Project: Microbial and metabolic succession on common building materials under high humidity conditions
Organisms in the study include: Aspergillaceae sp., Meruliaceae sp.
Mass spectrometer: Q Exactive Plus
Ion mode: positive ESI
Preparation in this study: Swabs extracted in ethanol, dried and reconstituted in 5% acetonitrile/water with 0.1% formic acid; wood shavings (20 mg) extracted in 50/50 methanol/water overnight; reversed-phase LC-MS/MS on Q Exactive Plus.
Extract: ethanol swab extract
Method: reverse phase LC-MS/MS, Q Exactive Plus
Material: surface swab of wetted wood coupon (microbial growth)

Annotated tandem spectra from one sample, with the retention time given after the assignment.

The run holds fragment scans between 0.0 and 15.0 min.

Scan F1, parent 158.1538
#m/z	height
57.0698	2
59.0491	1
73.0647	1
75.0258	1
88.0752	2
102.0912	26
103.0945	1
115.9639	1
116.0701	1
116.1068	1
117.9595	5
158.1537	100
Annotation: Ion C9H20NO+, likely [M+H]+ of C9H19NO; structure open. (p = 0.97). Retention 10.26 min.
Assigned peaks: m/z 158.1537 C9H20NO+ precursor | m/z 102.0912 C5H12NO+ loss of C4H8 | m/z 88.0752 C4H10NO+ loss of C5H10 | m/z 57.0698 C4H9+ loss of C5H11NO

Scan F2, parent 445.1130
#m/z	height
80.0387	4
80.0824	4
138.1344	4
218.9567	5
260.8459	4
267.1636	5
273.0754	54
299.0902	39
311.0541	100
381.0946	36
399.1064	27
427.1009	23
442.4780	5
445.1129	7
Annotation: Composition C22H21O10+; not identified further. (p = 0.99). Retention 9.84 min.
Assigned peaks: m/z 445.1129 C22H21O10+ precursor | m/z 427.1009 C22H19O9+ loss of H2O | m/z 399.1064 C21H19O8+ loss of CH2O2 | m/z 381.0946 C21H17O7+ loss of CH2O2 + H2O | m/z 311.0541 C17H11O6+ loss of C5H10O4 | m/z 299.0902 C17H15O5+ loss of C5H6O5 | m/z 273.0754 C15H13O5+ loss of C7H8O5

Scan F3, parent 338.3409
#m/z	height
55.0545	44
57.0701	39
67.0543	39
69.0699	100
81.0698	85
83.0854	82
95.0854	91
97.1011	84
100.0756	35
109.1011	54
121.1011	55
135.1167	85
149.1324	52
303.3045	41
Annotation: FA 22:1 amide, C22H43NO, [M+H]+ (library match). (fatty acid amide). Retention 14.17 min.
Assigned peaks: m/z 303.3045 C22H39+ loss of H2O + NH3 | m/z 149.1324 C11H17+ loss of C11H27NO | m/z 135.1167 C10H15+ | m/z 121.1011 C9H13+ | m/z 109.1011 C8H13+ | m/z 100.0756 C5H10NO+ | m/z 97.1011 C7H13+ | m/z 95.0854 C7H11+ | m/z 83.0854 C6H11+ | m/z 81.0698 C6H9+ | m/z 69.0699 C5H9+ | m/z 67.0543 C5H7+ | m/z 57.0701 C4H9+ | m/z 55.0545 C4H7+

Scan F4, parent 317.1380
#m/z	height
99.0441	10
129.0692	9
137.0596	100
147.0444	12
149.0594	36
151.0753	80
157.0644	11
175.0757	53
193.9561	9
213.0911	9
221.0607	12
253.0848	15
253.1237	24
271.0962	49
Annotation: Composition C18H21O5+; not identified further. (p = 1.00). Retention 9.01 min.
Assigned peaks: m/z 271.0962 C16H15O4+ loss of C2H6O | m/z 253.0848 C16H13O3+ loss of C2H8O2 | m/z 213.0911 C14H13O2+ loss of C4H8O3 | m/z 175.0757 C11H11O2+ loss of C7H10O3 | m/z 157.0644 C11H9O+ loss of C7H12O4 | m/z 151.0753 C9H11O2+ loss of C9H10O3 | m/z 149.0594 C9H9O2+ loss of C9H12O3 | m/z 147.0444 C9H7O2+ loss of C9H14O3 | m/z 137.0596 C8H9O2+ loss of C10H12O3 | m/z 129.0692 C10H9+ loss of C8H12O5 | m/z 99.0441 C5H7O2+

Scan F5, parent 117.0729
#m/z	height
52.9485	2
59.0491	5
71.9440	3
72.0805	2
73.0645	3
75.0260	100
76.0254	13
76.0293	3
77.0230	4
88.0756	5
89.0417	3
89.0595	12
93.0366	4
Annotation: Composition C6H13S+; not identified further. Another ion of the same compound would help confirm this. (p = 0.91). Retention 11.92 min.
Assigned peaks: m/z 75.0260 C3H7S+ loss of C3H6

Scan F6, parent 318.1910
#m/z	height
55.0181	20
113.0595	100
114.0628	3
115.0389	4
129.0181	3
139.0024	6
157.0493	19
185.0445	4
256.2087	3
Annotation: Ion C15H28NO6+, likely [M+NH4]+ of C15H24O6; structure open. (p = 0.93). Retention 10.42 min.
Assigned peaks: m/z 157.0493 C7H9O4+ loss of C8H19NO2 | m/z 115.0389 C5H7O3+ | m/z 113.0595 C6H9O2+ | m/z 55.0181 C3H3O+
Chance of each structure for C15H24O6 [M+NH4]+: 2-[2-(2-prop-2-enoyloxypropoxy)propoxy]propyl prop-2-enoate, C=CC(=O)OCC(C)OCC(C)OCC(C)OC(=O)C=C, p=40% | C=CC(=O)OCC(C)OCC(C)OC(C)COC(=O)C=C, p=13% | C=CC(=O)OC(C)COCC(C)OCC(C)OC(=O)C=C, p=8% | C=CC(=O)OCC(C)OC(C)COCC(C)OC(=O)C=C, p=3% | 3-[3-(3-prop-2-enoyloxypropoxy)propoxy]propyl prop-2-enoate, C=CC(=O)OCCCOCCCOCCCOC(=O)C=C, p=3% | something else, p=33%

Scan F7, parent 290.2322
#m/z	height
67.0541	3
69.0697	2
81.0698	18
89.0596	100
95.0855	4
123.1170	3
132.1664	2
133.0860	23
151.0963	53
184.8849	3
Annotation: Formula only (level 4): ion C15H32NO4+; adduct uncertain. Retention 10.31 min.
Assigned peaks: m/z 151.0963 C6H15O4+ loss of C9H17N | m/z 95.0855 C7H11+ loss of C8H21NO4 | m/z 81.0698 C6H9+

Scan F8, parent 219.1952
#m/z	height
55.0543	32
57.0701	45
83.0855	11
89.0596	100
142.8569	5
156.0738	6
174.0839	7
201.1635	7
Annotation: Ion C12H27O3+, likely [M+H]+ of C12H26O3; structure open. Likely class: Organooxygen compounds. (p = 0.98). Retention 10.69 min.
Assigned peaks: m/z 83.0855 C6H11+ loss of C6H16O3 | m/z 57.0701 C4H9+ loss of C8H18O3 | m/z 55.0543 C4H7+ loss of C8H20O3

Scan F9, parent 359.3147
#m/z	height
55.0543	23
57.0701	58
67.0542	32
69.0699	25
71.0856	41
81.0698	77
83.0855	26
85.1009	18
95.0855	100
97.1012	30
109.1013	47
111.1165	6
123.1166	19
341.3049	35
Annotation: C21H42O4, seen as [M+H]+: MG 18:0. Belongs to monoacylglycerol. Retention 12.89 min.
Assigned peaks: m/z 341.3049 C21H41O3+ loss of H2O | m/z 123.1166 C9H15+ | m/z 111.1165 C8H15+ | m/z 109.1013 C8H13+ | m/z 97.1012 C7H13+ | m/z 95.0855 C7H11+ | m/z 85.1009 C6H13+ | m/z 83.0855 C6H11+ | m/z 81.0698 C6H9+ | m/z 71.0856 C5H11+ | m/z 69.0699 C5H9+ | m/z 67.0542 C5H7+ | m/z 57.0701 C4H9+ | m/z 55.0543 C4H7+

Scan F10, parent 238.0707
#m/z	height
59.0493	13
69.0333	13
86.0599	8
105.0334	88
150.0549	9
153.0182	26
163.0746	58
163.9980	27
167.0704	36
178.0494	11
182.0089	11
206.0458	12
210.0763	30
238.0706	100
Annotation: Ion C11H12NO5+, likely [M+H]+ of C11H11NO5; structure open. (p = 0.96). Retention 7.25 min.
Assigned peaks: m/z 238.0706 C11H12NO5+ precursor | m/z 210.0763 C10H12NO4+ loss of CO | m/z 182.0089 C7H4NO5+ loss of C4H8 | m/z 178.0494 C9H8NO3+ loss of C2H4O2 | m/z 167.0704 C9H11O3+ loss of C2HNO2 | m/z 163.0746 C10H11O2+ loss of CHNO3 | m/z 153.0182 C7H5O4+ loss of C4H7NO | m/z 150.0549 C8H8NO2+ loss of C3H4O3 | m/z 105.0334 C7H5O+ loss of C4H7NO4 | m/z 86.0599 C4H8NO+ loss of C7H4O4 | m/z 69.0333 C4H5O+ loss of C7H7NO4 | m/z 59.0493 C3H7O+ loss of C8H5NO4

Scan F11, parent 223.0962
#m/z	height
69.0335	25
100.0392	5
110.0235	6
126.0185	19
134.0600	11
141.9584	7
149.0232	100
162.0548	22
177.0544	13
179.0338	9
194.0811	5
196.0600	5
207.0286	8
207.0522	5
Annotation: Ion C12H15O4+, likely [M+H]+ of C12H14O4; structure open. (p = 0.90). Retention 7.56 min.
Assigned peaks: m/z 179.0338 C9H7O4+ loss of C3H8 | m/z 177.0544 C10H9O3+ loss of C2H6O | m/z 149.0232 C8H5O3+ loss of C4H10O | m/z 69.0335 C4H5O+ loss of C8H10O3
Chance of each structure for C12H14O4 [M+H]+: Diethyl phthalate, CCOC(=O)c1ccccc1C(=O)OCC, p=35% | Monobutyl phthalate, CCCCOC(=O)c1ccccc1C(=O)O, p=7% | something else, p=58%

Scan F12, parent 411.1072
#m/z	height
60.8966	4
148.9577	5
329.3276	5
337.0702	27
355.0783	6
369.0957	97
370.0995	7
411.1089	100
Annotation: Ion C22H19O8+, likely [M+H]+ of C22H18O8; structure open. Likely class: Coumarins and derivatives. (p = 0.97). Retention 9.94 min.
Assigned peaks: m/z 411.1089 C22H19O8+ precursor | m/z 369.0957 C20H17O7+ loss of C2H2O | m/z 337.0702 C19H13O6+ loss of C3H6O2
Chance of each structure for C22H18O8 [M+H]+: Orlandin, COc1cc(=O)oc2c(-c3c(O)cc(C)c4c(OC)cc(=O)oc34)c(O)cc(C)c12, p=17% | COc1cc(C)c2c(O)cc(=O)oc2c1-c1c(OC)cc(C)c2c(O)cc(=O)oc12, p=9% | COc1cc(C)c2c(OC)cc(=O)oc2c1-c1c(O)cc(C)c2c(O)cc(=O)oc12 (in silico), p=4% | something else, p=70%

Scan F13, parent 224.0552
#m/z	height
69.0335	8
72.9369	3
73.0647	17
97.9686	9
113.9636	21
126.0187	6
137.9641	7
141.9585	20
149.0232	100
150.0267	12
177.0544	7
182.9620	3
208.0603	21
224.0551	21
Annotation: Composition C10H10NO5+; not identified further. (p = 0.99). Retention 7.86 min.
Assigned peaks: m/z 224.0551 C10H10NO5+ precursor | m/z 149.0232 C8H5O3+ loss of C2H5NO2 | m/z 126.0187 C5H4NO3+ loss of C5H6O2 | m/z 69.0335 C4H5O+ loss of C6H5NO4

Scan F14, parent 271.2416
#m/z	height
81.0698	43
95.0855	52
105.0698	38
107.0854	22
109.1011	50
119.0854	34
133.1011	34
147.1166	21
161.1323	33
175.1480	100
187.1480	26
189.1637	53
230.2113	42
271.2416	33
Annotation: Composition C20H31+; not identified further. (p = 1.00). Retention 11.57 min.
Assigned peaks: m/z 271.2416 C20H31+ precursor | m/z 189.1637 C14H21+ loss of C6H10 | m/z 187.1480 C14H19+ loss of C6H12 | m/z 175.1480 C13H19+ loss of C7H12 | m/z 161.1323 C12H17+ loss of C8H14 | m/z 147.1166 C11H15+ loss of C9H16 | m/z 133.1011 C10H13+ loss of C10H18 | m/z 119.0854 C9H11+ loss of C11H20 | m/z 109.1011 C8H13+ loss of C12H18 | m/z 107.0854 C8H11+ loss of C12H20 | m/z 105.0698 C8H9+ loss of C12H22 | m/z 95.0855 C7H11+ loss of C13H20 | m/z 81.0698 C6H9+ loss of C14H22

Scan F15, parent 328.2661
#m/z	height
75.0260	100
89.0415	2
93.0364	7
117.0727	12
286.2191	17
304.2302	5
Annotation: Ion C19H38NOS+; neutral C19H37NOS, RDBE 2; structure open. Retention 13.91 min.
Assigned peaks: m/z 286.2191 C16H32NOS+ loss of C3H6 | m/z 117.0727 C6H13S+ | m/z 93.0364 C3H9OS+ | m/z 75.0260 C3H7S+

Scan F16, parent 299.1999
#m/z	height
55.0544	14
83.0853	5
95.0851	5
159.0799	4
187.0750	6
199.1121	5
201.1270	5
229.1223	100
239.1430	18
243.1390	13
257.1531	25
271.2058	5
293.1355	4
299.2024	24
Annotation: Composition C20H27O2+; not identified further. (p = 1.00). Retention 11.12 min.
Assigned peaks: m/z 299.2024 C20H27O2+ precursor | m/z 271.2058 C19H27O+ loss of CO | m/z 257.1531 C17H21O2+ loss of C3H6 | m/z 243.1390 C16H19O2+ loss of C4H8 | m/z 239.1430 C17H19O+ loss of C3H8O | m/z 229.1223 C15H17O2+ loss of C5H10 | m/z 201.1270 C14H17O+ loss of C6H10O | m/z 199.1121 C14H15O+ loss of C6H12O | m/z 187.0750 C12H11O2+ loss of C8H16 | m/z 159.0799 C11H11O+ loss of C9H16O | m/z 95.0851 C7H11+ | m/z 83.0853 C6H11+ | m/z 55.0544 C4H7+

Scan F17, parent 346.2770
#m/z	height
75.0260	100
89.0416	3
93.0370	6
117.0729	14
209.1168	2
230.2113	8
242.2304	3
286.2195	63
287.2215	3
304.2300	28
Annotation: Best formula C19H39NO2S as [M+H]+; not identified further. Retention 9.09 min.
Assigned peaks: m/z 304.2300 C16H34NO2S+ loss of C3H6 | m/z 286.2195 C16H32NOS+ loss of C3H8O | m/z 230.2113 C13H28NO2+ loss of C6H12S | m/z 117.0729 C6H13S+ | m/z 93.0370 C3H9OS+ | m/z 75.0260 C3H7S+

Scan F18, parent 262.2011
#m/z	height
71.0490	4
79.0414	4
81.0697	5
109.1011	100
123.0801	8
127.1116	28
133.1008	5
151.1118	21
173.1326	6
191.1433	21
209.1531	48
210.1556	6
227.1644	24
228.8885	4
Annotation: Composition C13H28NO4+; not identified further. (p = 1.00). Retention 8.34 min.
Assigned peaks: m/z 227.1644 C13H23O3+ loss of H2O + NH3 | m/z 209.1531 C13H21O2+ loss of 2 H2O + NH3 | m/z 191.1433 C13H19O+ loss of H9NO3 | m/z 173.1326 C13H17+ loss of H11NO4 | m/z 151.1118 C10H15O+ loss of C3H13NO3 | m/z 133.1008 C10H13+ loss of C3H15NO4 | m/z 127.1116 C8H15O+ loss of C5H13NO3 | m/z 123.0801 C8H11O+ loss of C5H17NO3 | m/z 109.1011 C8H13+ loss of C5H15NO4 | m/z 81.0697 C6H9+ loss of C7H19NO4

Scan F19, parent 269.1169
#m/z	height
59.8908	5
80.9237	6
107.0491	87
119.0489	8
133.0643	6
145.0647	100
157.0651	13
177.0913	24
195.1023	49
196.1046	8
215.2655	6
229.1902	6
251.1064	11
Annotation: Composition C17H17O3+; not identified further. (p = 1.00). Retention 9.04 min.
Assigned peaks: m/z 251.1064 C17H15O2+ loss of H2O | m/z 177.0913 C11H13O2+ loss of C6H4O | m/z 157.0651 C11H9O+ loss of C6H8O2 | m/z 145.0647 C10H9O+ loss of C7H8O2 | m/z 133.0643 C9H9O+ loss of C8H8O2 | m/z 119.0489 C8H7O+ loss of C9H10O2 | m/z 107.0491 C7H7O+ loss of C10H10O2

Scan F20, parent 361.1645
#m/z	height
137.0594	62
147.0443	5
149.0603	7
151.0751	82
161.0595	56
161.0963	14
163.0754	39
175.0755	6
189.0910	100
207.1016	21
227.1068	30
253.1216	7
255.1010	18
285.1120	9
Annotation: Composition C20H25O6+; not identified further. (p = 1.00). Retention 8.82 min.
Assigned peaks: m/z 285.1120 C17H17O4+ loss of C3H8O2 | m/z 255.1010 C16H15O3+ loss of C4H10O3 | m/z 253.1216 C17H17O2+ loss of C3H8O4 | m/z 227.1068 C15H15O2+ loss of C5H10O4 | m/z 207.1016 C12H15O3+ loss of C8H10O3 | m/z 189.0910 C12H13O2+ loss of C8H12O4 | m/z 175.0755 C11H11O2+ loss of C9H14O4 | m/z 163.0754 C10H11O2+ loss of C10H14O4 | m/z 161.0963 C11H13O+ | m/z 161.0595 C10H9O2+ | m/z 151.0751 C9H11O2+ | m/z 149.0603 C9H9O2+ | m/z 147.0443 C9H7O2+ | m/z 137.0594 C8H9O2+

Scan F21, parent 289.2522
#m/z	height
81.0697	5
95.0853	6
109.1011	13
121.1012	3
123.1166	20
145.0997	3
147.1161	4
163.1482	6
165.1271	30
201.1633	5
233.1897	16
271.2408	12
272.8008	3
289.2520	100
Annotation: Composition C20H33O+; not identified further. (p = 1.00). Retention 12.29 min.
Assigned peaks: m/z 289.2520 C20H33O+ precursor | m/z 271.2408 C20H31+ loss of H2O | m/z 233.1897 C16H25O+ loss of C4H8 | m/z 201.1633 C15H21+ loss of C5H12O | m/z 165.1271 C11H17O+ loss of C9H16 | m/z 163.1482 C12H19+ loss of C8H14O | m/z 147.1161 C11H15+ loss of C9H18O | m/z 123.1166 C9H15+ loss of C11H18O | m/z 121.1012 C9H13+ loss of C11H20O | m/z 109.1011 C8H13+ loss of C12H20O | m/z 95.0853 C7H11+ loss of C13H22O | m/z 81.0697 C6H9+

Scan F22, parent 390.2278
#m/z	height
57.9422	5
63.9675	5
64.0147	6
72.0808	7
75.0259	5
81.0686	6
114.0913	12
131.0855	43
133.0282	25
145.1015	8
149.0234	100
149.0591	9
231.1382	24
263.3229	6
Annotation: Composition C22H32NO5+; not identified further. (p = 0.99). Retention 10.20 min.
Assigned peaks: m/z 231.1382 C15H19O2+ loss of C7H13NO3 | m/z 149.0591 C9H9O2+ | m/z 149.0234 C8H5O3+ | m/z 145.1015 C11H13+ | m/z 133.0282 C8H5O2+ | m/z 131.0855 C10H11+ | m/z 114.0913 C6H12NO+ | m/z 72.0808 C4H10N+

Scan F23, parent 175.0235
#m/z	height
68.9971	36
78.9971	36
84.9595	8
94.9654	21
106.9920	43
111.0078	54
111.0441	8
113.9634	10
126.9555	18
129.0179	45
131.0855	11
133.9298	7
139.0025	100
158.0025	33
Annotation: Composition C6H7O6+; not identified further. Likely class: Carboxylic acids and derivatives. (p = 1.00). Retention 1.80 min.
Assigned peaks: m/z 129.0179 C5H5O4+ loss of CH2O2 | m/z 111.0078 C5H3O3+ loss of CH2O2 + H2O | m/z 68.9971 C3HO2+ loss of C3H6O4
Chance of each structure: Citric acid, O=C(O)CC(O)(CC(=O)O)C(=O)O as [M+H-H2O]+, p=29% | 3,4-dihydroxyhexa-2,4-dienedioic acid, O=C(O)C=C(O)C(O)=CC(=O)O as [M+H]+, p=17% | Aconitic acid, O=C(O)C=C(CC(=O)O)C(=O)O as [M+H]+, p=15% | something else, p=39%

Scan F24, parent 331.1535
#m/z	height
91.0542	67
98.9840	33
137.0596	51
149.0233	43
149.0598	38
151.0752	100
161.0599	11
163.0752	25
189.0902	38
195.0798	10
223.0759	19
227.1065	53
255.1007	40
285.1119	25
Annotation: Ion C19H23O5+, likely [M+H]+ of C19H22O5; structure open. (p = 0.94). Retention 8.98 min.
Assigned peaks: m/z 285.1119 C17H17O4+ loss of C2H6O | m/z 255.1007 C16H15O3+ loss of C3H8O2 | m/z 227.1065 C15H15O2+ loss of C4H8O3 | m/z 195.0798 C14H11O+ loss of C5H12O4 | m/z 189.0902 C12H13O2+ loss of C7H10O3 | m/z 163.0752 C10H11O2+ loss of C9H12O3 | m/z 161.0599 C10H9O2+ loss of C9H14O3 | m/z 151.0752 C9H11O2+ loss of C10H12O3 | m/z 149.0598 C9H9O2+ loss of C10H14O3 | m/z 149.0233 C8H5O3+ loss of C11H18O2 | m/z 137.0596 C8H9O2+ loss of C11H14O3 | m/z 91.0542 C7H7+

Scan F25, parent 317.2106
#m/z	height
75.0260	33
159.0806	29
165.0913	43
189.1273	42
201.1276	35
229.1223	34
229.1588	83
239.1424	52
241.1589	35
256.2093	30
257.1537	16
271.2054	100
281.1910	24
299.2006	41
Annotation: Composition C20H29O3+; not identified further. (p = 1.00). Retention 11.08 min.
Assigned peaks: m/z 299.2006 C20H27O2+ loss of H2O | m/z 281.1910 C20H25O+ loss of 2 H2O | m/z 271.2054 C19H27O+ loss of CH2O2 | m/z 257.1537 C17H21O2+ loss of C3H8O | m/z 241.1589 C17H21O+ loss of C3H8O2 | m/z 239.1424 C17H19O+ loss of C3H10O2 | m/z 229.1588 C16H21O+ loss of C4H8O2 | m/z 229.1223 C15H17O2+ loss of C5H12O | m/z 201.1276 C14H17O+ loss of C6H12O2 | m/z 189.1273 C13H17O+ loss of C7H12O2 | m/z 165.0913 C10H13O2+ loss of C10H16O | m/z 159.0806 C11H11O+ loss of C9H18O2

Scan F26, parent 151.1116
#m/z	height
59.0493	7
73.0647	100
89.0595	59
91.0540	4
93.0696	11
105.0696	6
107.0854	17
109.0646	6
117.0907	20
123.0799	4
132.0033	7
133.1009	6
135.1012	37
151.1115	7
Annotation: Composition C10H15O+; not identified further. (p = 1.00). Retention 4.71 min.
Assigned peaks: m/z 151.1115 C10H15O+ precursor | m/z 133.1009 C10H13+ loss of H2O | m/z 123.0799 C8H11O+ loss of C2H4 | m/z 109.0646 C7H9O+ loss of C3H6 | m/z 107.0854 C8H11+ loss of C2H4O | m/z 105.0696 C8H9+ loss of C2H6O | m/z 93.0696 C7H9+ loss of C3H6O | m/z 91.0540 C7H7+ loss of C3H8O | m/z 73.0647 C4H9O+ loss of C6H6 | m/z 59.0493 C3H7O+ loss of C7H8

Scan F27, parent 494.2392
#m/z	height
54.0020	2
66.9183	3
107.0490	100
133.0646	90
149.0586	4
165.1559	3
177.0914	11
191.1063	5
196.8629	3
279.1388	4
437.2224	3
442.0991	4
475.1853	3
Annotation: Level 2: 1,7-bis(4-hydroxyphenyl)-5-[(2R,3R,4S,5S,6R)-3,4,5-trihydroxy-6-(hydroxymethyl)oxan-2-yl]oxyheptan-3-one | C25H32O9 | [M+NH4]+ | O=C(CCc1ccc(O)cc1)CC(CCc1ccc(O)cc1)OC1OC(CO)C(O)C(O)C1O Isomers are not excluded. Compound class: Phenylpropanoids and polyketides / Diarylheptanoids. Retention 9.46 min.
Assigned peaks: m/z 191.1063 C12H15O2+ | m/z 177.0914 C11H13O2+ | m/z 149.0586 C9H9O2+ | m/z 133.0646 C9H9O+ | m/z 107.0490 C7H7O+

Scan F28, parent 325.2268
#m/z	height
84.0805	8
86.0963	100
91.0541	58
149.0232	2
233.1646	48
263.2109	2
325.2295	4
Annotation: Composition C21H29N2O+; not identified further. Likely class: Carboxylic acids and derivatives. (p = 1.00). Retention 9.14 min.
Assigned peaks: m/z 325.2295 C21H29N2O+ precursor | m/z 233.1646 C14H21N2O+ loss of C7H8 | m/z 91.0541 C7H7+ | m/z 86.0963 C5H12N+ | m/z 84.0805 C5H10N+

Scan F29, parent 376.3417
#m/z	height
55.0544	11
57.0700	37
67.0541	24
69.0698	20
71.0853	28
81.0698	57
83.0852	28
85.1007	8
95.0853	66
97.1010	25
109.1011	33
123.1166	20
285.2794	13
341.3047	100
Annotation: Tentative: MG 18:0 (C21H42O4, [M+NH4]+). Class: monoacylglycerol. Retention 12.80 min.
Assigned peaks: m/z 341.3047 C21H41O3+ loss of H2O + NH3 | m/z 285.2794 C18H37O2+ loss of C3H9NO2 | m/z 123.1166 C9H15+ | m/z 109.1011 C8H13+ | m/z 97.1010 C7H13+ | m/z 95.0853 C7H11+ | m/z 85.1007 C6H13+ | m/z 83.0852 C6H11+ | m/z 81.0698 C6H9+ | m/z 71.0853 C5H11+

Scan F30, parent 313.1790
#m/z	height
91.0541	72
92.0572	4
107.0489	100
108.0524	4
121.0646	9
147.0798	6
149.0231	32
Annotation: Best ion formula, uncertain: C20H25O3+. (p = 0.85). Retention 11.12 min.
Assigned peaks: m/z 149.0231 C8H5O3+ loss of C12H20 | m/z 147.0798 C10H11O+ loss of C10H14O2 | m/z 121.0646 C8H9O+ loss of C12H16O2 | m/z 107.0489 C7H7O+ | m/z 91.0541 C7H7+

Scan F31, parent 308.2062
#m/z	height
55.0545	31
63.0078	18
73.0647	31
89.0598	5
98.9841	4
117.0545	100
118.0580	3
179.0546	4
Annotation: Composition C14H30NO6+; not identified further. (p = 0.99). Retention 10.94 min.
Assigned peaks: m/z 117.0545 C5H9O3+ loss of C9H21NO3 | m/z 89.0598 C4H9O2+ | m/z 73.0647 C4H9O+ | m/z 63.0078 CH3O3+ | m/z 55.0545 C4H7+
